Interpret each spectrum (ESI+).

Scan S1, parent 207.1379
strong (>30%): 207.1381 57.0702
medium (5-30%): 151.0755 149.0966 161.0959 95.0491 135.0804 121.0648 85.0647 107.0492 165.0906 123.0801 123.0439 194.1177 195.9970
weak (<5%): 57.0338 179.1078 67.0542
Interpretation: Likely formula C13H18O2 ([M+H]+, ion C13H19O2+). (p = 0.91).
Peak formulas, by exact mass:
57.0338: C3H5O+ (C10H14O lost)
57.0702: C4H9+ (C9H10O2 lost)
67.0542: C5H7+ (C8H12O2 lost)
85.0647: C5H9O+ (C8H10O lost)
95.0491: C6H7O+ (C7H12O lost)
107.0492: C7H7O+ (C6H12O lost)
121.0648: C8H9O+ (C5H10O lost)
123.0439: C7H7O2+ (C6H12 lost)
123.0801: C8H11O+ (C5H8O lost)
135.0804: C9H11O+ (C4H8O lost)
149.0966: C10H13O+ (C3H6O lost)
151.0755: C9H11O2+ (C4H8 lost)
161.0959: C11H13O+ (C2H6O lost)
165.0906: C10H13O2+ (C3H6 lost)
207.1381: C13H19O2+ precursor

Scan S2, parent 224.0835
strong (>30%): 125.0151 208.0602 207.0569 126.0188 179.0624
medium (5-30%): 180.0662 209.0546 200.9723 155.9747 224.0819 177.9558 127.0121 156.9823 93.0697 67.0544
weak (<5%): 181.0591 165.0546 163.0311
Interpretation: Composition C12H15ClNO+; not identified further. Likely class: Benzene and substituted derivatives. (p = 0.99).
Peak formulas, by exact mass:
67.0544: C5H7+ (C7H8ClNO lost)
93.0697: C7H9+ (C5H6ClNO lost)
125.0151: C7H6Cl+ (C5H9NO lost)
179.0624: C11H12Cl+ (CH3NO lost)
207.0569: C12H12ClO+ (NH3 lost)
224.0819: C12H15ClNO+ precursor

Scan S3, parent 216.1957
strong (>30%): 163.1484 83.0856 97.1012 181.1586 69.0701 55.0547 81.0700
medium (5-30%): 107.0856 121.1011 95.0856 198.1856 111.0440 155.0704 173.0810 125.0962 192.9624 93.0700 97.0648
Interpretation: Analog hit: 12-Hydroxy lauric acid | O=C(O)CCCCCCCCCCCO | [M+H]+ | delta -0.9840 | +HN -O. (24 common, 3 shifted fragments) Ion C12H26NO2+, neutral C12H25NO2. Most simply O replaced by NH (such as acid to amide), position undetermined. The link is tentative.
Peak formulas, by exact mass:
55.0547: C4H7+ (C8H19NO2 lost)
69.0701: C5H9+ (C7H17NO2 lost)
81.0700: C6H9+ (C6H17NO2 lost)
83.0856: C6H11+ (C6H15NO2 lost)
93.0700: C7H9+ (C5H17NO2 lost)
95.0856: C7H11+ (C5H15NO2 lost)
97.0648: C6H9O+ (C6H17NO lost)
97.1012: C7H13+ (C5H13NO2 lost)
107.0856: C8H11+ (C4H15NO2 lost)
121.1011: C9H13+ (C3H13NO2 lost)
163.1484: C12H19+ (2 H2O + NH3 lost)
181.1586: C12H21O+ (H2O + NH3 lost)
198.1856: C12H24NO+ (H2O lost)

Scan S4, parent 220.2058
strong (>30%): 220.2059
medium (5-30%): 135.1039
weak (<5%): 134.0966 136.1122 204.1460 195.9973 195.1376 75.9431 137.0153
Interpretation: Composition C15H26N+; not identified further. (p = 0.99).
Peak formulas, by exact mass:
134.0966: C9H12N+ (C6H14 lost)
135.1039: C9H13N+•
136.1122: C9H14N+ (C6H12 lost)
220.2059: C15H26N+ precursor

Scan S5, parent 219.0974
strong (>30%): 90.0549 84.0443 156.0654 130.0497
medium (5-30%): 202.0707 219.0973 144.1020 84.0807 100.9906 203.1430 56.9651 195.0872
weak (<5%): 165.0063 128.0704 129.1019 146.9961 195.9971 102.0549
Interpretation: C8H14N2O5, [M+H]+: Gamma-Glutamylalanine or an isomer (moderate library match). CC(NC(=O)CCC(N)C(=O)O)C(=O)O. Compound class: Organic acids and derivatives > Carboxylic acids and derivatives.
Peak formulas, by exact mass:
84.0443: C4H6NO+ (C4H9NO4 lost)
90.0549: C3H8NO2+ (C5H7NO3 lost)
102.0549: C4H8NO2+ (C4H7NO3 lost)
128.0704: C6H10NO2+ (C2H5NO3 lost)
130.0497: C5H8NO3+ (C3H7NO2 lost)
156.0654: C7H10NO3+ (CH5NO2 lost)
202.0707: C8H12NO5+ (NH3 lost)
219.0973: C8H15N2O5+ precursor

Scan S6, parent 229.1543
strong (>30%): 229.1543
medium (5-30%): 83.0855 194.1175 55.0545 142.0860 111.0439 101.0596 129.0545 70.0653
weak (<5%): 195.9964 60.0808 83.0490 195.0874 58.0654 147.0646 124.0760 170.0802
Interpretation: Composition C11H21N2O3+; not identified further. (p = 0.92).
Peak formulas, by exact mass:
55.0545: C4H7+ (C7H14N2O3 lost)
58.0654: C3H8N+ (C8H13NO3 lost)
60.0808: C3H10N+ (C8H11NO3 lost)
70.0653: C4H8N+ (C7H13NO3 lost)
83.0490: C5H7O+ (C6H14N2O2 lost)
83.0855: C6H11+ (C5H10N2O3 lost)
101.0596: C5H9O2+ (C6H12N2O lost)
111.0439: C6H7O2+ (C5H14N2O lost)
124.0760: C7H10NO+ (C4H11NO2 lost)
129.0545: C6H9O3+ (C5H12N2 lost)
142.0860: C7H12NO2+ (C4H9NO lost)
194.1175: C11H16NO2+ (H2O + NH3 lost)
229.1543: C11H21N2O3+ precursor

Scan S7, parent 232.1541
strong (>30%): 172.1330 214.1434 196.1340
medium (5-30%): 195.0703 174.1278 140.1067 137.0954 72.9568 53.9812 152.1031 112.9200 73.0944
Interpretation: Composition C11H22NO4+; not identified further. (p = 0.95).
Peak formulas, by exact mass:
137.0954: C9H13O+ (C2H9NO3 lost)
140.1067: C8H14NO+ (C3H8O3 lost)
172.1330: C9H18NO2+ (C2H4O2 lost)
196.1340: C11H18NO2+ (2 H2O lost)
214.1434: C11H20NO3+ (H2O lost)

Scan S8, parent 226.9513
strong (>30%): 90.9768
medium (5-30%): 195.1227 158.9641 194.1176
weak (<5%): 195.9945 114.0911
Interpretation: No confident match or formula.

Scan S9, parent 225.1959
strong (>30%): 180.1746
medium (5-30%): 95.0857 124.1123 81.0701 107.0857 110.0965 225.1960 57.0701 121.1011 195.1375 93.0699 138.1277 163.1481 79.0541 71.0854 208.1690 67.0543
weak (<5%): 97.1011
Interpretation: Likely formula C13H24N2O ([M+H]+, ion C13H25N2O+). (p = 0.70).
Peak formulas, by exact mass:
57.0701: C4H9+ (C9H16N2O lost)
67.0543: C5H7+ (C8H18N2O lost)
71.0854: C5H11+ (C8H14N2O lost)
79.0541: C6H7+ (C7H18N2O lost)
81.0701: C6H9+ (C7H16N2O lost)
93.0699: C7H9+ (C6H16N2O lost)
95.0857: C7H11+ (C6H14N2O lost)
97.1011: C7H13+ (C6H12N2O lost)
107.0857: C8H11+ (C5H14N2O lost)
110.0965: C7H12N+ (C6H13NO lost)
121.1011: C9H13+ (C4H12N2O lost)
124.1123: C8H14N+ (C5H11NO lost)
138.1277: C9H16N+ (C4H9NO lost)
163.1481: C12H19+ (CH6N2O lost)
180.1746: C12H22N+ (CH3NO lost)
208.1690: C13H22NO+ (NH3 lost)
225.1960: C13H25N2O+ precursor

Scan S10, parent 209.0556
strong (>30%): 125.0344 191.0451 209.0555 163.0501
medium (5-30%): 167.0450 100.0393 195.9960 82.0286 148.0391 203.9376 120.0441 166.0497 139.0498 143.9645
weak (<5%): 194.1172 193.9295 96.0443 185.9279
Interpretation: Composition C9H9N2O4+; not identified further. (p = 0.99).
Peak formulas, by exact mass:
82.0286: C4H4NO+ (C5H5NO3 lost)
100.0393: C4H6NO2+ (C5H3NO2 lost)
120.0441: C7H6NO+ (C2H3NO3 lost)
125.0344: C5H5N2O2+ (C4H4O2 lost)
139.0498: C6H7N2O2+ (C3H2O2 lost)
148.0391: C8H6NO2+ (CH3NO2 lost)
163.0501: C8H7N2O2+ (CH2O2 lost)
166.0497: C8H8NO3+ (HNCO lost)
167.0450: C7H7N2O3+ (C2H2O lost)
191.0451: C9H7N2O3+ (H2O lost)
209.0555: C9H9N2O4+ precursor

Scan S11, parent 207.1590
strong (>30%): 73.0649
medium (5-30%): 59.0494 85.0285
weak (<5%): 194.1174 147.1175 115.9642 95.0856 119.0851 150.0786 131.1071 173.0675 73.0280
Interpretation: Likely formula C10H22O4 ([M+H]+, ion C10H23O4+). Likely class: Organooxygen compounds. (p = 0.98).
Peak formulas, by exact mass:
59.0494: C3H7O+ (C7H16O3 lost)
73.0649: C4H9O+ (C6H14O3 lost)
85.0285: C4H5O2+ (C6H18O2 lost)
Chance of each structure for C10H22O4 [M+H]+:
0.44 COCC(C)OCC(C)OCC(C)O
0.04 2-[2-(2-methoxypropoxy)propoxy]propan-1-ol, COC(C)COC(C)COC(C)CO
0.52 something else

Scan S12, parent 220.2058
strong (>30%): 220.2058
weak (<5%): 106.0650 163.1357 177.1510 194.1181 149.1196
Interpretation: Composition C15H26N+; not identified further. (p = 0.98).
Peak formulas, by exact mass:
106.0650: C7H8N+ (C8H18 lost)
149.1196: C10H15N+•
163.1357: C11H17N+•
177.1510: C12H19N+•
220.2058: C15H26N+ precursor

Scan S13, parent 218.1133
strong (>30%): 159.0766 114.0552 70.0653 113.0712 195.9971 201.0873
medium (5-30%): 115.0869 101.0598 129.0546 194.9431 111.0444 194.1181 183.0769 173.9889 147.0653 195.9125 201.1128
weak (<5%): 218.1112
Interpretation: C8H15N3O4, [M+H]+: Acetylcitrulline or an isomer (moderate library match). CC(=O)NC(CCCNC(N)=O)C(=O)O. Belongs to Organic acids and derivatives / Carboxylic acids and derivatives.
Peak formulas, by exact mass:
70.0653: C4H8N+ (C4H8N2O4 lost)
113.0712: C5H9N2O+ (C3H7NO3 lost)
114.0552: C5H8NO2+ (C3H8N2O2 lost)
115.0869: C5H11N2O+ (C3H5NO3 lost)
159.0766: C6H11N2O3+ (C2H5NO lost)
183.0769: C8H11N2O3+ (H2O + NH3 lost)
201.0873: C8H13N2O4+ (NH3 lost)
218.1112: C8H16N3O4+ precursor

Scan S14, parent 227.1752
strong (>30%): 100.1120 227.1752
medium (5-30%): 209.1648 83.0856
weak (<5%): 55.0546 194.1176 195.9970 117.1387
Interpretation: Composition C12H23N2O2+; not identified further. (p = 1.00).
Peak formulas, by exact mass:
55.0546: C4H7+ (C8H16N2O2 lost)
83.0856: C6H11+ (C6H12N2O2 lost)
100.1120: C6H14N+ (C6H9NO2 lost)
209.1648: C12H21N2O+ (H2O lost)
227.1752: C12H23N2O2+ precursor

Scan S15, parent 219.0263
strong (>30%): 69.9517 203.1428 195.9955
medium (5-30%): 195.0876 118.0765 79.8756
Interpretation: No annotation.

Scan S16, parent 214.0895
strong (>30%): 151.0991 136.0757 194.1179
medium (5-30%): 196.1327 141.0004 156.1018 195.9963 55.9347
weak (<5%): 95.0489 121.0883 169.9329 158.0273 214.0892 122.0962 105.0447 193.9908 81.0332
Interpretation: Likely formula C10H15NO2S ([M+H]+, ion C10H16NO2S+). Likely class: Pyridines and derivatives. (p = 0.91).
Peak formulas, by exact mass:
95.0489: C6H7O+ (C4H9NOS lost)
136.0757: C8H10NO+ (C2H6OS lost)
141.0004: C6H5O2S+ (C4H11N lost)
151.0991: C9H13NO+•
156.1018: C8H14NO2+ (C2H2S lost)
214.0892: C10H16NO2S+ precursor
Chance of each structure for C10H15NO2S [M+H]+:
0.45 4-methoxy-3,5-dimethyl-2-(methylsulfinylmethyl)pyridine, COc1c(C)cnc(CS(C)=O)c1C
0.55 something else

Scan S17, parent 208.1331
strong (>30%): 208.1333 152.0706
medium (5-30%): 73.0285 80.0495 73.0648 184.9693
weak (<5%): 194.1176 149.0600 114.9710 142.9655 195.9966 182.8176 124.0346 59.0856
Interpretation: Likely formula C12H18NO2 ([M]+, ion C12H18NO2+). Likely class: Pyridines and derivatives. (p = 0.98).
Peak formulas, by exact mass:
73.0285: C3H5O2+ (C9H13N lost)
73.0648: C4H9O+ (C8H9NO lost)
80.0495: C5H6N+ (C7H12O2 lost)
152.0706: C8H10NO2+ (C4H8 lost)
194.1176: C11H16NO2+ (CH2 lost)
208.1333: C12H18NO2+ precursor
Chance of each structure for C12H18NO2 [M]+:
0.17 CCCCOC(=O)CC[n+]1ccccc1 (in silico)
0.83 something else

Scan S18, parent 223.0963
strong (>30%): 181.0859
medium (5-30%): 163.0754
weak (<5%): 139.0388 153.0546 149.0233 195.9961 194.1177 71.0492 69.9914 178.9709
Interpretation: Composition C12H15O4+; not identified further. Likely class: Fatty Acyls. (p = 1.00).
Peak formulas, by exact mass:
139.0388: C7H7O3+ (C5H8O lost)
163.0754: C10H11O2+ (C2H4O2 lost)
181.0859: C10H13O3+ (C2H2O lost)
Chance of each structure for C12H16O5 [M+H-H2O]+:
0.30 CMPF, CCCc1oc(CCC(=O)O)c(C(=O)O)c1C
0.70 something else

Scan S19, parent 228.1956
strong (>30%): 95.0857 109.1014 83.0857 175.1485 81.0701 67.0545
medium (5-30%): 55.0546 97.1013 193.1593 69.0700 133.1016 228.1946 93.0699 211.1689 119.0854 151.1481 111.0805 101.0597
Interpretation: Composition C13H26NO2+; not identified further. (p = 1.00).
Peak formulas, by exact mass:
55.0546: C4H7+ (C9H19NO2 lost)
67.0545: C5H7+ (C8H19NO2 lost)
69.0700: C5H9+ (C8H17NO2 lost)
81.0701: C6H9+ (C7H17NO2 lost)
83.0857: C6H11+ (C7H15NO2 lost)
93.0699: C7H9+ (C6H17NO2 lost)
95.0857: C7H11+ (C6H15NO2 lost)
97.1013: C7H13+ (C6H13NO2 lost)
101.0597: C5H9O2+ (C8H17N lost)
109.1014: C8H13+ (C5H13NO2 lost)
111.0805: C7H11O+ (C6H15NO lost)
119.0854: C9H11+ (C4H15NO2 lost)
133.1016: C10H13+ (C3H13NO2 lost)
151.1481: C11H19+ (C2H7NO2 lost)
175.1485: C13H19+ (2 H2O + NH3 lost)
193.1593: C13H21O+ (H2O + NH3 lost)
211.1689: C13H23O2+ (NH3 lost)
228.1946: C13H26NO2+ precursor

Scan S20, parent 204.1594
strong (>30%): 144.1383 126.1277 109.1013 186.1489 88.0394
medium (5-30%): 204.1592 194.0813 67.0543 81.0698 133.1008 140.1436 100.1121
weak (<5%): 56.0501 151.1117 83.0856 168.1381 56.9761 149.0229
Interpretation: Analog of 2-amino-3-hydroxynonanoic acid (CCCCCCC(O)C(N)C(=O)O); mass difference +14.0157, +CH2. (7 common, 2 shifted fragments) That gives C10H21NO3 ([M+H]+). Suggests one more CH2 (methylated form or homolog). The scaffold is a hypothesis.
Peak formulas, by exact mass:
56.0501: C3H6N+ (C7H16O3 lost)
67.0543: C5H7+ (C5H15NO3 lost)
81.0698: C6H9+ (C4H13NO3 lost)
83.0856: C6H11+ (C4H11NO3 lost)
88.0394: C3H6NO2+ (C7H16O lost)
109.1013: C8H13+ (C2H9NO3 lost)
126.1277: C8H16N+ (C2H6O3 lost)
140.1436: C9H18N+ (CH2O2 + H2O lost)
144.1383: C8H18NO+ (C2H4O2 lost)
151.1117: C10H15O+ (2 H2O + NH3 lost)
168.1381: C10H18NO+ (2 H2O lost)
186.1489: C10H20NO2+ (H2O lost)
204.1592: C10H22NO3+ precursor

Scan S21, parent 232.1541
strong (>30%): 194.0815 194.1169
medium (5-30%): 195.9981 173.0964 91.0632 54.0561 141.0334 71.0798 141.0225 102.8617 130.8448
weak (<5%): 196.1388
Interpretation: Unknown.

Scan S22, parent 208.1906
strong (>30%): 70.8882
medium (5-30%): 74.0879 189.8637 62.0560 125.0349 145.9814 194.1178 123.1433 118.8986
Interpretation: No confident match or formula.

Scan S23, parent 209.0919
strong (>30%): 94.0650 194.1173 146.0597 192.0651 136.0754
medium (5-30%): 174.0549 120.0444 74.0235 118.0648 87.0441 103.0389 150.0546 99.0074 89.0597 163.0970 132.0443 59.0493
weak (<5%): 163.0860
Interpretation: C10H12N2O3, seen as [M+H]+; assigned to Kynurenine, Nc1ccccc1C(=O)CC(N)C(=O)O. Likely class: Organooxygen compounds. (p = 0.96).
Peak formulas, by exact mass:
59.0493: C3H7O+ (C7H6N2O2 lost)
74.0235: C2H4NO2+ (C8H9NO lost)
87.0441: C4H7O2+ (C6H6N2O lost)
89.0597: C4H9O2+ (C6H4N2O lost)
94.0650: C6H8N+ (*c1ccccc1N)
99.0074: C4H3O3+ (C6H10N2 lost)
103.0389: C4H7O3+ (C6H6N2 lost)
118.0648: C8H8N+ (C2H5NO3 lost)
120.0444: C7H6NO+ (*C(=O)c1ccccc1N)
132.0443: C8H6NO+ (C2H7NO2 lost)
136.0754: C8H10NO+ (*CC(=O)c1ccccc1N)
146.0597: C9H8NO+ (CH5NO2 lost)
150.0546: C8H8NO2+ (C2H5NO lost)
163.0860: C9H11N2O+ (CH2O2 lost)
174.0549: C10H8NO2+ (H2O + NH3 lost)
192.0651: C10H10NO3+ (NH3 lost)
Chance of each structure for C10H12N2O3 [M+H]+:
0.96 Kynurenine, Nc1ccccc1C(=O)CC(N)C(=O)O
0.04 something else

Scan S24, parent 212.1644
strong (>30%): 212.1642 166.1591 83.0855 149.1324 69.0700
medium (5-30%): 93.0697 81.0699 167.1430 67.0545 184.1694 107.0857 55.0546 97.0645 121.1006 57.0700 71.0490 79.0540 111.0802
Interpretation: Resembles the [M+H-H2O]+ spectrum of Dodecanedioic acid (O=C(O)CCCCCCCCCCC(=O)O, m/z 213.1485); the precursor differs by +HN -O. (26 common, 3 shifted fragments) That gives C12H22NO2+. Reads as O replaced by NH (such as acid to amide). The formula is firmer than the structure.
Peak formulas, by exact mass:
55.0546: C4H7+ (C8H15NO2 lost)
57.0700: C4H9+ (C8H13NO2 lost)
67.0545: C5H7+ (C7H15NO2 lost)
69.0700: C5H9+ (C7H13NO2 lost)
71.0490: C4H7O+ (C8H15NO lost)
79.0540: C6H7+ (C6H15NO2 lost)
81.0699: C6H9+ (C6H13NO2 lost)
83.0855: C6H11+ (C6H11NO2 lost)
93.0697: C7H9+ (C5H13NO2 lost)
97.0645: C6H9O+ (C6H13NO lost)
107.0857: C8H11+ (C4H11NO2 lost)
111.0802: C7H11O+ (C5H11NO lost)
121.1006: C9H13+ (C3H9NO2 lost)
149.1324: C11H17+ (CH5NO2 lost)
166.1591: C11H20N+ (CH2O2 lost)
167.1430: C11H19O+ (CH3NO lost)
212.1642: C12H22NO2+ precursor

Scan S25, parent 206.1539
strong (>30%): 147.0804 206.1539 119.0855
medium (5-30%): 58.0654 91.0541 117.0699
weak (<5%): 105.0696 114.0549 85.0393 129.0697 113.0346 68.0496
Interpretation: Composition C13H20NO+; not identified further. (p = 0.99).
Peak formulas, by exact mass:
58.0654: C3H8N+ (C10H12O lost)
91.0541: C7H7+ (C6H13NO lost)
105.0696: C8H9+ (C5H11NO lost)
117.0699: C9H9+ (C4H11NO lost)
119.0855: C9H11+ (C4H9NO lost)
147.0804: C10H11O+ (C3H9N lost)
206.1539: C13H20NO+ precursor

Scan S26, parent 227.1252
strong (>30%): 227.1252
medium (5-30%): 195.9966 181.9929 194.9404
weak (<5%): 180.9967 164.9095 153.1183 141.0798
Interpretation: Unassigned.

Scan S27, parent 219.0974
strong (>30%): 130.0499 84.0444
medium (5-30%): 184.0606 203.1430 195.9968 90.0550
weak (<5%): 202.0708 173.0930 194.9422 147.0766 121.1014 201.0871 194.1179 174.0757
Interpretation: Likely formula C8H14N2O5 ([M+H]+, ion C8H15N2O5+). Likely class: Carboxylic acids and derivatives. (p = 0.96).
Peak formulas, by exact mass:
84.0444: C4H6NO+ (C4H9NO4 lost)
90.0550: C3H8NO2+ (C5H7NO3 lost)
130.0499: C5H8NO3+ (C3H7NO2 lost)
184.0606: C8H10NO4+ (H2O + NH3 lost)
202.0708: C8H12NO5+ (NH3 lost)
Chance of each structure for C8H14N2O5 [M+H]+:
0.49 N-lactoylglutamine, CC(O)C(=O)NC(CCC(N)=O)C(=O)O
0.51 something else

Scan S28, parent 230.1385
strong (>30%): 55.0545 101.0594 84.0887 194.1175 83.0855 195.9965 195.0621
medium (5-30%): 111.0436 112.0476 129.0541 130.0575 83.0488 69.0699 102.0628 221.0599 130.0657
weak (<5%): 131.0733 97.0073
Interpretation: Composition C11H20NO4+; not identified further. (p = 0.96).
Peak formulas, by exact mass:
55.0545: C4H7+ (C7H13NO4 lost)
69.0699: C5H9+ (C6H11NO4 lost)
83.0488: C5H7O+ (C6H13NO3 lost)
83.0855: C6H11+ (C5H9NO4 lost)
101.0594: C5H9O2+ (C6H11NO2 lost)
111.0436: C6H7O2+ (C5H13NO2 lost)
129.0541: C6H9O3+ (C5H11NO lost)
130.0657: C9H8N+ (C2H12O4 lost)
194.1175: C11H16NO2+ (2 H2O lost)

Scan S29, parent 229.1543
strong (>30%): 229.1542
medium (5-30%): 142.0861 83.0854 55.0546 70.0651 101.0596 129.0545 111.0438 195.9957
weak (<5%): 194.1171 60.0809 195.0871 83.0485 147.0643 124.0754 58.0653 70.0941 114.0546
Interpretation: Composition C11H21N2O3+; not identified further. (p = 0.92).
Peak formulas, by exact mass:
55.0546: C4H7+ (C7H14N2O3 lost)
58.0653: C3H8N+ (C8H13NO3 lost)
60.0809: C3H10N+ (C8H11NO3 lost)
70.0651: C4H8N+ (C7H13NO3 lost)
83.0485: C5H7O+ (C6H14N2O2 lost)
83.0854: C6H11+ (C5H10N2O3 lost)
101.0596: C5H9O2+ (C6H12N2O lost)
111.0438: C6H7O2+ (C5H14N2O lost)
114.0546: C5H8NO2+ (C6H13NO lost)
124.0754: C7H10NO+ (C4H11NO2 lost)
129.0545: C6H9O3+ (C5H12N2 lost)
142.0861: C7H12NO2+ (C4H9NO lost)
194.1171: C11H16NO2+ (H2O + NH3 lost)
229.1542: C11H21N2O3+ precursor
